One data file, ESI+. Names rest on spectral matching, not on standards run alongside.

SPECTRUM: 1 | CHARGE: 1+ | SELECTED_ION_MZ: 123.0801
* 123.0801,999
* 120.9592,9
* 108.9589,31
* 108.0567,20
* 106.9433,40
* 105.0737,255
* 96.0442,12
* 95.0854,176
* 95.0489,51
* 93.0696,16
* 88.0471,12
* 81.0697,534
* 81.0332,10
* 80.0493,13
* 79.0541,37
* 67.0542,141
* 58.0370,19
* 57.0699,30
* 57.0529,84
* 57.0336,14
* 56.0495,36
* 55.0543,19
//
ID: Ion C8H11O+, likely [M+H]+ of C8H10O; structure open. Class: Phenols. Confidence 0.95. It comes off at 973 s.
Candidates for C8H10O [M+H]+, with the chance of each: 3,4-Xylenol, Cc1ccc(O)cc1C: 0.06; 2-Methylbenzyl alcohol, Cc1ccccc1CO: 0.04; 2,4-dimethylphenol, Cc1ccc(O)c(C)c1: 0.04; 4-Ethylphenol, CCc1ccc(O)cc1: 0.04; 2,6-Xylenol, Cc1cccc(C)c1O: 0.04; something else: 0.78
Annotated peaks: 123.0801 precursor; 95.0854 C7H11+ (CO lost); 95.0489 C6H7O+ (C2H4 lost); 81.0697 C6H9+ (C2H2O lost); 79.0541 C6H7+ (C2H4O lost); 67.0542 C5H7+ (C3H4O lost); 57.0699 C4H9+ (C4H2O lost)

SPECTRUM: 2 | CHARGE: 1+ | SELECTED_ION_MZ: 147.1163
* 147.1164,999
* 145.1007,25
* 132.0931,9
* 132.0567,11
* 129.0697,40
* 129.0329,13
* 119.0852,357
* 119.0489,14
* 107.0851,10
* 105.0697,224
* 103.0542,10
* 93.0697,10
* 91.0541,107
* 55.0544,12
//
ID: The ion is C11H15+. Confidence 1.00. It comes off at 982 s.
Annotated peaks: 147.1164 precursor; 119.0852 C9H11+ (C2H4 lost); 105.0697 C8H9+ (C3H6 lost); 91.0541 C7H7+ (C4H8 lost)

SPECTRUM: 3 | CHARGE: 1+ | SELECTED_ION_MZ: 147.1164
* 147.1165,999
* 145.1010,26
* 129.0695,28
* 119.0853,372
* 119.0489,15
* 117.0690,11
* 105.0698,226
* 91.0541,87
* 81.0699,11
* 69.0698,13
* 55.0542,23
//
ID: The ion is C11H15+. Confidence 1.00. It comes off at 1006 s.
Annotated peaks: 147.1165 precursor; 119.0853 C9H11+ (C2H4 lost); 105.0698 C8H9+ (C3H6 lost); 91.0541 C7H7+ (C4H8 lost); 55.0542 C4H7+ (C7H8 lost)

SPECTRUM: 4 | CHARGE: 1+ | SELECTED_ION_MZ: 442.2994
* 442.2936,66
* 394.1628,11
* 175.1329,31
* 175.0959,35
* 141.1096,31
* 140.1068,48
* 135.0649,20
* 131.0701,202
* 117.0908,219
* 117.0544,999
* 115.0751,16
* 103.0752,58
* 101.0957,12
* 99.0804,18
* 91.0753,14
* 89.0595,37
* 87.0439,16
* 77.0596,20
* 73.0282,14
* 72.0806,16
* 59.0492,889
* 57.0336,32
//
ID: Ion C20H44NO9+, likely [M+NH4]+ of C20H40O9; structure open. Confidence 0.96. It comes off at 975 s.
Annotated peaks: 131.0701 C6H11O3+; 117.0908 C6H13O2+; 117.0544 C5H9O3+; 103.0752 C5H11O2+; 59.0492 C3H7O+

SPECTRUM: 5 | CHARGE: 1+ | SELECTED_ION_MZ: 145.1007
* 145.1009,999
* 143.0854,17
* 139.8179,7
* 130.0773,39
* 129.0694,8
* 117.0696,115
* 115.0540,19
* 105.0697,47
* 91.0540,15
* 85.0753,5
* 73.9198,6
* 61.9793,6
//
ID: The ion is C11H13+. Confidence 1.00. It comes off at 985 s.
Annotated peaks: 145.1009 precursor; 130.0773 C10H10+•; 129.0694 C10H9+ (CH4 lost); 117.0696 C9H9+ (C2H4 lost); 115.0540 C9H7+ (C2H6 lost); 105.0697 C8H9+ (C3H4 lost); 91.0540 C7H7+ (C4H6 lost)

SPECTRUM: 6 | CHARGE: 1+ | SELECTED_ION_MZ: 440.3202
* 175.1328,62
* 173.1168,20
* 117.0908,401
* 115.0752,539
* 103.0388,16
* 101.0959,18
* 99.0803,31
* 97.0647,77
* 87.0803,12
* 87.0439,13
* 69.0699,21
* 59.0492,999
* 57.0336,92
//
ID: Ion C21H46NO8+, likely [M+NH4]+ of C21H42O8; structure open. Class: Organooxygen compounds. Confidence 1.00. It comes off at 991 s.
Candidates for C21H42O8 [M+NH4]+, with the chance of each: CC(O)COC(C)COC(C)COC(C)COC(C)COC(C)COCC1CO1 (in silico): 0.10; CC(=O)COC(C)COC(C)COC(C)COC(C)COC(C)COC(C)CO (in silico): 0.03; something else: 0.87
Annotated peaks: 175.1328 C9H19O3+; 117.0908 C6H13O2+; 115.0752 C6H11O2+; 97.0647 C6H9O+; 59.0492 C3H7O+; 57.0336 C3H5O+

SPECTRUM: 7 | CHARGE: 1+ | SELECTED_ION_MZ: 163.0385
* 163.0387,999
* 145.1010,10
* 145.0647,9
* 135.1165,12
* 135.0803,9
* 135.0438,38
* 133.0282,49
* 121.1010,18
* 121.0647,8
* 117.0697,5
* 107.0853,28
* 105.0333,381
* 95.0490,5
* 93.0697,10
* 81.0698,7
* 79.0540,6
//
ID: The ion is C9H7O3+. Confidence 0.99. It comes off at 995 s.
Annotated peaks: 163.0387 precursor; 135.0438 C8H7O2+ (CO lost); 133.0282 C8H5O2+ (CH2O lost); 105.0333 C7H5O+ (C2H2O2 lost)

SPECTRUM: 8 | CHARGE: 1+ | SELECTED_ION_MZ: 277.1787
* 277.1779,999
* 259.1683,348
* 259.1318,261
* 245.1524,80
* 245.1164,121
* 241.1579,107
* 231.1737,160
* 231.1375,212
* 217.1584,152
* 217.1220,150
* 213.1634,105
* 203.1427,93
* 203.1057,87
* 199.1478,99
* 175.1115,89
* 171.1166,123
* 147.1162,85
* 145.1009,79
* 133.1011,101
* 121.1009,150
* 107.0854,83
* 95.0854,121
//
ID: The ion is C17H25O3+. Confidence 0.99. It comes off at 977 s.
Annotated peaks: 277.1779 precursor; 259.1683 C17H23O2+ (H2O lost); 245.1524 C16H21O2+ (CH4O lost); 241.1579 C17H21O+ (2 H2O lost); 231.1737 C16H23O+ (CH2O2 lost); 231.1375 C15H19O2+ (C2H6O lost); 217.1584 C15H21O+ (C2H4O2 lost); 217.1220 C14H17O2+ (C3H8O lost); 213.1634 C16H21+ (CH2O2 + H2O lost); 203.1427 C14H19O+ (C3H6O2 lost); 203.1057 C13H15O2+ (C4H10O lost); 199.1478 C15H19+ (C2H6O3 lost); 175.1115 C12H15O+; 171.1166 C13H15+; 147.1162 C11H15+; 145.1009 C11H13+; 133.1011 C10H13+; 121.1009 C9H13+; 107.0854 C8H11+; 95.0854 C7H11+

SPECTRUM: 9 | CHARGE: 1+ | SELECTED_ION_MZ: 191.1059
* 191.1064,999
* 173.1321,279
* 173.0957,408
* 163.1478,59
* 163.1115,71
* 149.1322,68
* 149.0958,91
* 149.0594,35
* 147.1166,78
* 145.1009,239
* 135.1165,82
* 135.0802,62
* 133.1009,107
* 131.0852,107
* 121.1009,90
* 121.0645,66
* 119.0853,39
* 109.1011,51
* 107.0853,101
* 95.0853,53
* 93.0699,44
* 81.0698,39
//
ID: The ion is C12H15O2+. Confidence 1.00. It comes off at 1010 s.
Annotated peaks: 191.1064 precursor; 173.0957 C12H13O+ (H2O lost); 163.1115 C11H15O+ (CO lost); 149.0958 C10H13O+ (C2H2O lost); 149.0594 C9H9O2+ (C3H6 lost); 147.1166 C11H15+ (CO2 lost); 145.1009 C11H13+ (CH2O2 lost); 135.1165 C10H15+ (C2O2 lost); 135.0802 C9H11O+ (C3H4O lost); 133.1009 C10H13+ (C2H2O2 lost); 131.0852 C10H11+ (C2H4O2 lost); 121.1009 C9H13+ (C3H2O2 lost); 121.0645 C8H9O+ (C4H6O lost); 119.0853 C9H11+ (C3H4O2 lost); 109.1011 C8H13+ (C4H2O2 lost); 107.0853 C8H11+ (C4H4O2 lost); 95.0853 C7H11+ (C5H4O2 lost); 93.0699 C7H9+ (C5H6O2 lost); 81.0698 C6H9+

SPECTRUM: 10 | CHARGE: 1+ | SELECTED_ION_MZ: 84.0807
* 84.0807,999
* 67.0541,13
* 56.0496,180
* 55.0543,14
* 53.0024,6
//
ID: The ion is C5H10N+. Confidence 1.00. It comes off at 1004 s.
Candidates, with the chance of each: Prolinol, OCC1CCCN1 as [M+H-H2O]+: 0.14; piperidin-3-ol, OC1CCCNC1 as [M+H-H2O]+: 0.10; Tetrahydropyridine, C1=CNCCC1 as [M+H]+: 0.05; something else: 0.71
Annotated peaks: 84.0807 precursor; 67.0541 C5H7+ (NH3 lost); 56.0496 C3H6N+ (C2H4 lost); 55.0543 C4H7+ (CH3N lost)

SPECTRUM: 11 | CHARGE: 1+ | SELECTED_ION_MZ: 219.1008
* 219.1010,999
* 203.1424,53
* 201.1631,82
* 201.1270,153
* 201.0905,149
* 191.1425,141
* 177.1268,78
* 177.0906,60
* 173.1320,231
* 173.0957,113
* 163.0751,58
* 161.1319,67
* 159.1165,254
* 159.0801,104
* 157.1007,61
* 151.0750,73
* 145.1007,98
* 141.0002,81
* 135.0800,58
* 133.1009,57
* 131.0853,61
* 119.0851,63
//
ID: The ion is C13H15O3+. Confidence 0.99. It comes off at 985 s.
Annotated peaks: 219.1010 precursor; 201.0905 C13H13O2+ (H2O lost); 177.0906 C11H13O2+ (C2H2O lost); 173.0957 C12H13O+ (CH2O2 lost); 163.0751 C10H11O2+ (C3H4O lost); 159.0801 C11H11O+ (C2H4O2 lost); 157.1007 C12H13+ (CH2O3 lost); 151.0750 C9H11O2+ (C4H4O lost); 145.1007 C11H13+ (C2H2O3 lost); 135.0800 C9H11O+ (C4H4O2 lost); 133.1009 C10H13+ (C3H2O3 lost); 131.0853 C10H11+ (C3H4O3 lost); 119.0851 C9H11+

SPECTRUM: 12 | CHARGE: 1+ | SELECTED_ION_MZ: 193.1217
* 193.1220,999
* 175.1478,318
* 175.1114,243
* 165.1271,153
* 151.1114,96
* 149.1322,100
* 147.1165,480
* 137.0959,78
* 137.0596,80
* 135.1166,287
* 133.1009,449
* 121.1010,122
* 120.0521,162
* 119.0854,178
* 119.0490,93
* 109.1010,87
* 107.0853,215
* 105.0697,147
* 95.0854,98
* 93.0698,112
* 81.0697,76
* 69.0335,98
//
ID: The ion is C12H17O2+. Confidence 1.00. It comes off at 1007 s.
Annotated peaks: 193.1220 precursor; 175.1114 C12H15O+ (H2O lost); 165.1271 C11H17O+ (CO lost); 151.1114 C10H15O+ (C2H2O lost); 149.1322 C11H17+ (CO2 lost); 147.1165 C11H15+ (CH2O2 lost); 137.0959 C9H13O+ (C3H4O lost); 137.0596 C8H9O2+ (C4H8 lost); 135.1166 C10H15+ (C2H2O2 lost); 133.1009 C10H13+ (C2H4O2 lost); 121.1010 C9H13+ (C3H4O2 lost); 119.0854 C9H11+ (C3H6O2 lost); 119.0490 C8H7O+ (C4H10O lost); 109.1010 C8H13+ (C4H4O2 lost); 107.0853 C8H11+ (C4H6O2 lost); 105.0697 C8H9+ (C4H8O2 lost); 95.0854 C7H11+ (C5H6O2 lost); 93.0698 C7H9+; 81.0697 C6H9+; 69.0335 C4H5O+

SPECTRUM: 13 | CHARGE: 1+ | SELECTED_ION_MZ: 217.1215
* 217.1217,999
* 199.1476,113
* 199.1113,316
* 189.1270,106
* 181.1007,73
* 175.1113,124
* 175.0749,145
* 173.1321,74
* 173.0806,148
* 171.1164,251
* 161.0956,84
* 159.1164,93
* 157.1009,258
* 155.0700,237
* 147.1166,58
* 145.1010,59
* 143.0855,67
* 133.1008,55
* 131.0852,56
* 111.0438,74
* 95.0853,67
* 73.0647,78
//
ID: The ion is C14H17O2+. Confidence 0.99. May be an in-source fragment of scan 8. It comes off at 979 s.
Annotated peaks: 217.1217 precursor; 199.1113 C14H15O+ (H2O lost); 189.1270 C13H17O+ (CO lost); 181.1007 C14H13+ (2 H2O lost); 175.1113 C12H15O+ (C2H2O lost); 175.0749 C11H11O2+ (C3H6 lost); 173.1321 C13H17+ (CO2 lost); 171.1164 C13H15+ (CH2O2 lost); 161.0956 C11H13O+ (C3H4O lost); 159.1164 C12H15+ (C2H2O2 lost); 157.1009 C12H13+ (C2H4O2 lost); 147.1166 C11H15+ (C3H2O2 lost); 145.1010 C11H13+ (C3H4O2 lost); 143.0855 C11H11+ (C3H6O2 lost); 133.1008 C10H13+ (C4H4O2 lost); 131.0852 C10H11+ (C4H6O2 lost); 111.0438 C6H7O2+; 95.0853 C7H11+; 73.0647 C4H9O+

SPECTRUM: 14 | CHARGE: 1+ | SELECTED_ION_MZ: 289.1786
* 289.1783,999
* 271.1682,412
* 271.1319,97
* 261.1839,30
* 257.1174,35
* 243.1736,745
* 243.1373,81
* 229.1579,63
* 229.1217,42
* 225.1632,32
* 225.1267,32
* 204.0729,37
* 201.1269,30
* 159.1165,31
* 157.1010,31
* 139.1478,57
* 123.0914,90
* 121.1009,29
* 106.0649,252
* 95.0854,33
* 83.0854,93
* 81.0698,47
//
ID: The ion is C18H25O3+. Confidence 0.97. It comes off at 981 s.
Annotated peaks: 289.1783 precursor; 271.1682 C18H23O2+ (H2O lost); 261.1839 C17H25O2+ (CO lost); 243.1736 C17H23O+ (CH2O2 lost); 243.1373 C16H19O2+ (C2H6O lost); 229.1579 C16H21O+ (C2H4O2 lost); 229.1217 C15H17O2+ (C3H8O lost); 225.1632 C17H21+ (CH2O2 + H2O lost); 225.1267 C16H17O+ (C2H8O2 lost); 201.1269 C14H17O+ (C4H8O2 lost); 159.1165 C12H15+; 157.1010 C12H13+; 139.1478 C10H19+; 95.0854 C7H11+; 83.0854 C6H11+; 81.0698 C6H9+

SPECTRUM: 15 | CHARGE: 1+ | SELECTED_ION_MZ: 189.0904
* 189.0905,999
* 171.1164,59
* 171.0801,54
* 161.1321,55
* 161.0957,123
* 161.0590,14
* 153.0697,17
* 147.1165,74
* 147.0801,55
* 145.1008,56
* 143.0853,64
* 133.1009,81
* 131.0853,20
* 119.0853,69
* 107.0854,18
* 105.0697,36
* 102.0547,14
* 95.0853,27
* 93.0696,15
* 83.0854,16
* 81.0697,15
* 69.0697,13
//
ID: The ion is C12H13O2+. Confidence 0.99. It comes off at 972 s.
Annotated peaks: 189.0905 precursor; 171.0801 C12H11O+ (H2O lost); 161.0957 C11H13O+ (CO lost); 161.0590 C10H9O2+ (C2H4 lost); 153.0697 C12H9+ (2 H2O lost); 147.0801 C10H11O+ (C2H2O lost); 145.1008 C11H13+ (CO2 lost); 143.0853 C11H11+ (CH2O2 lost); 133.1009 C10H13+ (C2O2 lost); 131.0853 C10H11+ (C2H2O2 lost); 119.0853 C9H11+ (C3H2O2 lost); 107.0854 C8H11+ (C4H2O2 lost); 105.0697 C8H9+ (C4H4O2 lost); 93.0696 C7H9+ (C5H4O2 lost); 81.0697 C6H9+; 69.0697 C5H9+

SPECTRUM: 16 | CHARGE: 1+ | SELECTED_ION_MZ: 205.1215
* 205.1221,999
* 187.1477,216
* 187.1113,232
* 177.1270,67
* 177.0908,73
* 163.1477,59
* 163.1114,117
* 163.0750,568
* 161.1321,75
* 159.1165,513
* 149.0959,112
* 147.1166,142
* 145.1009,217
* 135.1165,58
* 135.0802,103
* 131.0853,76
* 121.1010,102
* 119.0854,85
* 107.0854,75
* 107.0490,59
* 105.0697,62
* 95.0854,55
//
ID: The ion is C13H17O2+. Confidence 1.00. It comes off at 980 s.
Annotated peaks: 205.1221 precursor; 187.1113 C13H15O+ (H2O lost); 177.1270 C12H17O+ (CO lost); 177.0908 C11H13O2+ (C2H4 lost); 163.1114 C11H15O+ (C2H2O lost); 163.0750 C10H11O2+ (C3H6 lost); 161.1321 C12H17+ (CO2 lost); 159.1165 C12H15+ (CH2O2 lost); 149.0959 C10H13O+ (C3H4O lost); 147.1166 C11H15+ (C2H2O2 lost); 145.1009 C11H13+ (C2H4O2 lost); 135.1165 C10H15+ (C3H2O2 lost); 135.0802 C9H11O+ (C4H6O lost); 131.0853 C10H11+ (C3H6O2 lost); 121.1010 C9H13+ (C4H4O2 lost); 119.0854 C9H11+ (C4H6O2 lost); 107.0854 C8H11+ (C5H6O2 lost); 107.0490 C7H7O+ (C6H10O lost); 105.0697 C8H9+; 95.0854 C7H11+

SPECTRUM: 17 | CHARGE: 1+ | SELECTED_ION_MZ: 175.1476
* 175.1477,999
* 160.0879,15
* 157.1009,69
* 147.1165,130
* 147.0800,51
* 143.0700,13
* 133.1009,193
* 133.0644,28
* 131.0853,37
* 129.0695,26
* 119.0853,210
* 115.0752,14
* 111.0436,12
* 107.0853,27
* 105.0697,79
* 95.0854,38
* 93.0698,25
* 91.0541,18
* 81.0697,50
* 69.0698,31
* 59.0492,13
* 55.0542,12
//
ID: The ion is C13H19+. Confidence 1.00. It comes off at 1009 s.
Candidates for C13H20O [M+H-H2O]+, with the chance of each: 2,5,5-trimethyl-1,3,6,7-tetrahydronaphthalen-2-ol, CC1(O)CC=C2C(=CCCC2(C)C)C1: 0.12; CC1=CC2=CC(O)CC(C)(C)C2CC1 (in silico): 0.03; something else: 0.85
Annotated peaks: 175.1477 precursor; 147.1165 C11H15+ (C2H4 lost); 133.1009 C10H13+ (C3H6 lost); 131.0853 C10H11+ (C3H8 lost); 119.0853 C9H11+ (C4H8 lost); 107.0853 C8H11+ (C5H8 lost); 105.0697 C8H9+ (C5H10 lost); 95.0854 C7H11+ (C6H8 lost); 93.0698 C7H9+ (C6H10 lost); 91.0541 C7H7+ (C6H12 lost); 81.0697 C6H9+ (C7H10 lost); 69.0698 C5H9+; 55.0542 C4H7+

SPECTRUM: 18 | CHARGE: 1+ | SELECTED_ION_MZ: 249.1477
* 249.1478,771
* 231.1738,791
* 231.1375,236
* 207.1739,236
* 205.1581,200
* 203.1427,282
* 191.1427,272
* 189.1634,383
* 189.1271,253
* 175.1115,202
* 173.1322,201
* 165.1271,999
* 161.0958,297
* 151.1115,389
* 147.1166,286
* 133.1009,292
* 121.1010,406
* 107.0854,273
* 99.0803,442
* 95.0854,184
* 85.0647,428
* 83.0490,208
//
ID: Ion C15H21O3+, likely [M+H]+ of C15H20O3; structure open. Confidence 0.95. It comes off at 1003 s.
Annotated peaks: 249.1478 precursor; 231.1375 C15H19O2+ (H2O lost); 205.1581 C14H21O+ (CO2 lost); 203.1427 C14H19O+ (CH2O2 lost); 191.1427 C13H19O+ (C2H2O2 lost); 189.1271 C13H17O+ (C2H4O2 lost); 175.1115 C12H15O+ (C3H6O2 lost); 173.1322 C13H17+ (C2H4O3 lost); 165.1271 C11H17O+ (C4H4O2 lost); 161.0958 C11H13O+ (C4H8O2 lost); 151.1115 C10H15O+ (C5H6O2 lost); 147.1166 C11H15+; 133.1009 C10H13+; 121.1010 C9H13+; 107.0854 C8H11+; 99.0803 C6H11O+; 95.0854 C7H11+; 85.0647 C5H9O+; 83.0490 C5H7O+

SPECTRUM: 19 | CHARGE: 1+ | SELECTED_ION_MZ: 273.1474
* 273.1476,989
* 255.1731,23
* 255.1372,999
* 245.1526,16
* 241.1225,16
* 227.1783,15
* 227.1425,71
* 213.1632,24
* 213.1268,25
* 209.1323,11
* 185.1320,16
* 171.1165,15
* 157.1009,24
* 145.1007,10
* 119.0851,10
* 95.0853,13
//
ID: The ion is C17H21O3+. Confidence 1.00. It comes off at 1011 s.
Annotated peaks: 273.1476 precursor; 255.1372 C17H19O2+ (H2O lost); 227.1425 C16H19O+ (CH2O2 lost)

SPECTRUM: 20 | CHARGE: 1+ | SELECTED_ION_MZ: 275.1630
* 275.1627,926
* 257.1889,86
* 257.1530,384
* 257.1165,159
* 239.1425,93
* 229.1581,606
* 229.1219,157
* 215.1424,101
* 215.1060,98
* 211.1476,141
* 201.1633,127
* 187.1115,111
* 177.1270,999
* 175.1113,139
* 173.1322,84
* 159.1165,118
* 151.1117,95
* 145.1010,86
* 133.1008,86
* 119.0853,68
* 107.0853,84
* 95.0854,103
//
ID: The ion is C17H23O3+. Confidence 1.00. It comes off at 983 s.
Annotated peaks: 275.1627 precursor; 257.1530 C17H21O2+ (H2O lost); 239.1425 C17H19O+ (2 H2O lost); 229.1581 C16H21O+ (CH2O2 lost); 229.1219 C15H17O2+ (C2H6O lost); 215.1424 C15H19O+ (C2H4O2 lost); 215.1060 C14H15O2+ (C3H8O lost); 211.1476 C16H19+ (CH2O2 + H2O lost); 201.1633 C15H21+ (C2H2O3 lost); 187.1115 C13H15O+ (C4H8O2 lost); 177.1270 C12H17O+ (C5H6O2 lost); 175.1113 C12H15O+; 173.1322 C13H17+; 159.1165 C12H15+; 151.1117 C10H15O+; 145.1010 C11H13+; 133.1008 C10H13+; 119.0853 C9H11+; 107.0853 C8H11+; 95.0854 C7H11+

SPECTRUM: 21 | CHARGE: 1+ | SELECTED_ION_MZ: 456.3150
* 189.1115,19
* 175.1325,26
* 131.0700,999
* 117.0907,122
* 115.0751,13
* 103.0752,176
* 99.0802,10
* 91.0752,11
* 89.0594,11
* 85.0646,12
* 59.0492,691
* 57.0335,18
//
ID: Ion C21H46NO9+, likely [M+NH4]+ of C21H42O9; structure open. Class: Organooxygen compounds. Confidence 0.99. It comes off at 1011 s.
Candidates for C21H42O9 [M+NH4]+, with the chance of each: CC(O)COC(C)COC(C)COC(C)COC(C)COC(C)COC(C)C(=O)O (in silico): 0.15; CC(O)COC(C)COC(C)COC(C)COC(C)COC(C)COCCC(=O)O: 0.05; something else: 0.80
Annotated peaks: 131.0700 C6H11O3+; 117.0907 C6H13O2+; 103.0752 C5H11O2+; 59.0492 C3H7O+

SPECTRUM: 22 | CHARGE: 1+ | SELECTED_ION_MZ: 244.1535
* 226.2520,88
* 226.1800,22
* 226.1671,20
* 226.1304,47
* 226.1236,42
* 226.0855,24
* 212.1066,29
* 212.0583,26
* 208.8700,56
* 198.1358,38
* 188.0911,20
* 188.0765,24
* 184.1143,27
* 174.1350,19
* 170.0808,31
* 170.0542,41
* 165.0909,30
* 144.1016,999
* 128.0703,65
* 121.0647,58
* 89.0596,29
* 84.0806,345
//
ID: The ion is C12H22NO4+. Confidence 1.00. It comes off at 1008 s.
Annotated peaks: 144.1016 C7H14NO2+; 128.0703 C6H10NO2+; 121.0647 C8H9O+; 84.0806 C5H10N+

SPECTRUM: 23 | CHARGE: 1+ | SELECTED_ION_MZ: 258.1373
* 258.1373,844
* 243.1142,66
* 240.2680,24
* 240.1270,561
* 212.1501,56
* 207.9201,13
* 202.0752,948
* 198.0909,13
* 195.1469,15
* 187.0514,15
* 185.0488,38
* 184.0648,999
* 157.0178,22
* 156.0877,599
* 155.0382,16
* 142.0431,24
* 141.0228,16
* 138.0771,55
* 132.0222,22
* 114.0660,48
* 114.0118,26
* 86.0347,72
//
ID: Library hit: Terbutrynesulfoxide; C10H19N5OS; [M+H]+; CCNc1nc(NC(C)(C)C)nc(S(C)=O)n1. Isomers are not excluded. It comes off at 989 s.
Annotated peaks: 258.1373 precursor; 240.1270 C10H18N5S+ (H2O lost); 212.1501 C9H18N5O+ (CH2S lost); 202.0752 C6H12N5OS+ from *Nc1nc(NCC)nc(S(C)=O)n1; 185.0488 C6H9N4OS+ from *c1nc(NCC)nc(S(C)=O)n1; 184.0648 C6H10N5S+ (C4H10O lost); 157.0178 C4H5N4OS+; 156.0877 C5H10N5O+; 155.0382 C5H7N4S+; 142.0431 C5H8N3S+; 141.0228 C4H5N4S+; 138.0771 C5H8N5+; 132.0222 C3H6N3OS+; 114.0660 C4H8N3O+

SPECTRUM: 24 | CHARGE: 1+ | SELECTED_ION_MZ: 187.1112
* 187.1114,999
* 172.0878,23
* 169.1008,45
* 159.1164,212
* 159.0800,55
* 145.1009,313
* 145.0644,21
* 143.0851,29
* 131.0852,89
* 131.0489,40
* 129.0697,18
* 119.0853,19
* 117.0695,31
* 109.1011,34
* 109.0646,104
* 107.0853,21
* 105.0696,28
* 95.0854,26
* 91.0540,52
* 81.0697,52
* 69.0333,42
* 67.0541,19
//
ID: The ion is C13H15O+. Confidence 0.99. It comes off at 1010 s.
Annotated peaks: 187.1114 precursor; 169.1008 C13H13+ (H2O lost); 159.1164 C12H15+ (CO lost); 159.0800 C11H11O+ (C2H4 lost); 145.1009 C11H13+ (C2H2O lost); 145.0644 C10H9O+ (C3H6 lost); 143.0851 C11H11+ (C2H4O lost); 131.0852 C10H11+ (C3H4O lost); 131.0489 C9H7O+ (C4H8 lost); 129.0697 C10H9+ (C3H6O lost); 119.0853 C9H11+ (C4H4O lost); 117.0695 C9H9+ (C4H6O lost); 109.0646 C7H9O+ (C6H6 lost); 107.0853 C8H11+ (C5H4O lost); 105.0696 C8H9+ (C5H6O lost); 95.0854 C7H11+ (C6H4O lost); 91.0540 C7H7+ (C6H8O lost); 81.0697 C6H9+; 69.0333 C4H5O+; 67.0541 C5H7+

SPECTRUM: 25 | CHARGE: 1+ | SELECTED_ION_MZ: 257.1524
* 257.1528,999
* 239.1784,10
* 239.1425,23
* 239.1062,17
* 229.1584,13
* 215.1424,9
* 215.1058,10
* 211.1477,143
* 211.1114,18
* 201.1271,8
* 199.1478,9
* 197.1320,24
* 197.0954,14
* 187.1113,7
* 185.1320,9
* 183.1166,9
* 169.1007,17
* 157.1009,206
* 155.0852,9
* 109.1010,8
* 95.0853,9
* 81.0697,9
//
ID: The ion is C17H21O2+. Confidence 0.99. It comes off at 1000 s.
Annotated peaks: 257.1528 precursor; 239.1425 C17H19O+ (H2O lost); 229.1584 C16H21O+ (CO lost); 215.1424 C15H19O+ (C2H2O lost); 215.1058 C14H15O2+ (C3H6 lost); 211.1477 C16H19+ (CH2O2 lost); 211.1114 C15H15O+ (C2H6O lost); 199.1478 C15H19+ (C2H2O2 lost); 197.1320 C15H17+ (C2H4O2 lost); 197.0954 C14H13O+ (C3H8O lost); 185.1320 C14H17+ (C3H4O2 lost); 183.1166 C14H15+ (C3H6O2 lost); 169.1007 C13H13+ (C4H8O2 lost); 157.1009 C12H13+; 155.0852 C12H11+; 109.1010 C8H13+; 95.0853 C7H11+; 81.0697 C6H9+

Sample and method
MS platform: Q Exactive HF
Setting: river, Luxembourg monitoring
Extract: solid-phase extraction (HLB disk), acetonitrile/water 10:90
Method: LC-HRMS Q Exactive HF, positive mode
Material: river surface water
Project: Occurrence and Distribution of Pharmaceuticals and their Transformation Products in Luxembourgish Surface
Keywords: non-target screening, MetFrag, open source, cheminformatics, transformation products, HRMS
